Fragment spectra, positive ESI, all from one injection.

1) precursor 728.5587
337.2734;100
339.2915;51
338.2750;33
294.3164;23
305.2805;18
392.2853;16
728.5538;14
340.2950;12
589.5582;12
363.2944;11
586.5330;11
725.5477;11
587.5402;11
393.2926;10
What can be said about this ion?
Ion formula C41H79NO7P+; adduct and structure open. Likely class: Glycerophospholipids. Confidence 0.99. Retention time: 689 s.
Annotated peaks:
- m/z 294.3164 C20H40N+
- m/z 337.2734 C21H37O3+
- m/z 339.2915 C24H37N+•
- m/z 586.5330 C35H73NO3P+ loss of C6H6O4
- m/z 587.5402 C39H71O3+ loss of C2H8NO4P

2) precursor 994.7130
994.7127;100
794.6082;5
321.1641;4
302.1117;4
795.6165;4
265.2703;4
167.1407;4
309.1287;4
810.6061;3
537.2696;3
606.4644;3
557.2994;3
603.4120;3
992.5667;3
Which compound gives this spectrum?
Lipid Hex2Cer 42:2;O2 (C54H101NO13, [M+Na]+); chains and positions are not fixed. Another ion of the same compound would help confirm this. Confidence 0.90. Retention time: 689 s.
Annotated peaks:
- m/z 167.1407 C9H20NaO+
- m/z 321.1641 C25H21+
- m/z 603.4120 C32H59O10+
- m/z 794.6082 C44H85NNaO9+
- m/z 795.6165 C43H87O12+ loss of C11H14NNaO
- m/z 994.7127 C54H101NNaO13+ precursor

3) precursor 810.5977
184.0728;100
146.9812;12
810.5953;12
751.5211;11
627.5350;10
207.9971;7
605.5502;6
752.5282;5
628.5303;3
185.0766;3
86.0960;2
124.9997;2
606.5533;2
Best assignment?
Ion formula C44H86NNaO8P+; adduct and structure open. Confidence 0.95. Retention time: 697 s.
Annotated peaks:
- m/z 146.9812 C2H5NaO4P+
- m/z 207.9971 C3H8NNaO6P+
- m/z 605.5502 C39H73O4+
- m/z 627.5350 C41H71O4+ loss of C3H15NNaO4P
- m/z 751.5211 C41H77NaO8P+ loss of C3H9N
- m/z 810.5953 C44H86NNaO8P+ precursor

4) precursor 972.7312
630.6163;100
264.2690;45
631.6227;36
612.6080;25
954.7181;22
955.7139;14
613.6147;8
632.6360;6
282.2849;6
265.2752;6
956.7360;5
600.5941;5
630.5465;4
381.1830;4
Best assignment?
C54H102NO13+; most likely C54H101NO13 as [M+H]+. No structure assigned. Confidence 0.94. Retention time: 697 s.
Annotated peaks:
- m/z 264.2690 C18H34N+
- m/z 381.1830 C27H25O2+
- m/z 600.5941 C37H78NO4+
- m/z 612.6080 C42H78NO+
- m/z 630.5465 C40H72NO4+
- m/z 630.6163 C42H80NO2+
- m/z 632.6360 C42H82NO2+

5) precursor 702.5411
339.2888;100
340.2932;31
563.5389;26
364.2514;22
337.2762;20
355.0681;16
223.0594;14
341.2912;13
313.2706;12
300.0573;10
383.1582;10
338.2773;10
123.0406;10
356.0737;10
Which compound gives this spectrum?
Ion formula C39H77NO7P+; adduct and structure open. Confidence 0.96. Retention time: 706 s.
Annotated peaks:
- m/z 337.2762 C24H35N+•
- m/z 339.2888 C21H39O3+
- m/z 563.5389 C37H71O3+ loss of C2H6NO4P

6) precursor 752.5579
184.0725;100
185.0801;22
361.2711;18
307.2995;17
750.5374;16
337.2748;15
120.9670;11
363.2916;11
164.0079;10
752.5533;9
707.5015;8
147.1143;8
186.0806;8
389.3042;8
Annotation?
Ion formula probably C43H79NO7P+. Likely class: Glycerophospholipids. Confidence 0.88. Retention time: 714 s.
Annotated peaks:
- m/z 184.0725 C5H15NO4P+
- m/z 185.0801 C9H13O4+
- m/z 307.2995 C21H39O+
- m/z 337.2748 C21H37O3+
- m/z 363.2916 C26H37N+•
- m/z 389.3042 C25H41O3+
- m/z 707.5015 C41H72O7P+ loss of C2H7N
- m/z 752.5533 C43H79NO7P+ precursor

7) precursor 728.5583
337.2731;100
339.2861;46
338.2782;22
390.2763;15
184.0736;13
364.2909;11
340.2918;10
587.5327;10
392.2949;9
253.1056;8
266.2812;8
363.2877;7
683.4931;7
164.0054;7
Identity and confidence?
Ion formula C41H79NO7P+; adduct and structure open. Likely class: Glycerophospholipids. Confidence 0.99. Retention time: 720 s.
Annotated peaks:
- m/z 184.0736 C5H15NO4P+
- m/z 337.2731 C21H37O3+
- m/z 363.2877 C23H39O3+
- m/z 390.2763 C20H41NO4P+
- m/z 392.2949 C27H38NO+

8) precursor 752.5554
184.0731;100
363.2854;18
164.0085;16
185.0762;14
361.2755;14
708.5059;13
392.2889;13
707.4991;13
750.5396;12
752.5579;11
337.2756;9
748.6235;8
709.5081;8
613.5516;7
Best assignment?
Ion formula C43H79NO7P+; adduct and structure open. Confidence 0.98. Retention time: 727 s.
Annotated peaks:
- m/z 184.0731 C5H15NO4P+
- m/z 361.2755 C26H35N+•
- m/z 707.4991 C41H72O7P+ loss of C2H7N
- m/z 708.5059 C41H73O7P+•
- m/z 752.5579 C43H79NO7P+ precursor

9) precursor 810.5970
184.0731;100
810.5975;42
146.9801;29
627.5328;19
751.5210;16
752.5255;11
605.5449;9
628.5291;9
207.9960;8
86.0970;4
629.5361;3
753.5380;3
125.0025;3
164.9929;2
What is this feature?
Ion formula C44H86NNaO8P+; adduct and structure open. Likely class: Glycerophospholipids. Confidence 0.95. Retention time: 731 s.
Annotated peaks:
- m/z 86.0970 C5H12N+
- m/z 605.5449 C37H74NaO4+
- m/z 628.5291 C38H71NNaO4+ loss of C6H15O4P
- m/z 751.5210 C41H77NaO8P+ loss of C3H9N
- m/z 810.5975 C44H86NNaO8P+ precursor

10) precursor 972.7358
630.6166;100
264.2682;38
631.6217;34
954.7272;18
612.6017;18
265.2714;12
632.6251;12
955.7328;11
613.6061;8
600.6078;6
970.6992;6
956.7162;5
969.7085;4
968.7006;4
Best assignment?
C54H102NO13+; most likely C54H101NO13 as [M+H]+. No structure assigned. Likely class: Sphingolipids. Confidence 0.95. Retention time: 731 s.
Annotated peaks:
- m/z 264.2682 C18H34N+
- m/z 600.6078 C41H78NO+
- m/z 630.6166 C42H80NO2+
- m/z 954.7272 C54H100NO12+ loss of H2O
- m/z 955.7328 C54H101NO12+•

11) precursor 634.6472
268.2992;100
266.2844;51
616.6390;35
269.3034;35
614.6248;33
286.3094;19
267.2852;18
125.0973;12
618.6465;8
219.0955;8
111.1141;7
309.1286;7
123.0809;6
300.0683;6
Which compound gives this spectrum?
Ion formula C42H84NO2+; adduct and structure open. Confidence 0.97. Retention time: 732 s.
Annotated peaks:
- m/z 123.0809 C8H11O+
- m/z 266.2844 C18H36N+
- m/z 268.2992 C18H38N+
- m/z 286.3094 C18H40NO+
- m/z 616.6390 C42H82NO+ loss of H2O

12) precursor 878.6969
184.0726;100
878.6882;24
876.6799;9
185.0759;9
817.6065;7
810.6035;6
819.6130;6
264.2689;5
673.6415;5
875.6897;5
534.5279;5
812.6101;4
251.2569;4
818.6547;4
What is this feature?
[M+H]+ of PC O-44:5, C52H96NO7P (rule-based lipid annotation). Retention time: 732 s.
Annotated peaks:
- m/z 184.0726 C5H15NO4P+
- m/z 264.2689 C18H34N+

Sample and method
Sample origin: Homo sapiens
Instrument: maXis
Material: sputum
Method: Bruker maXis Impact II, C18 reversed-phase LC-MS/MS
Clinical group: cystic fibrosis
Extract: ethyl acetate and methanol
Data set: Longitudinal CF Sputum Samples
Keywords: Cystic Fibrosis
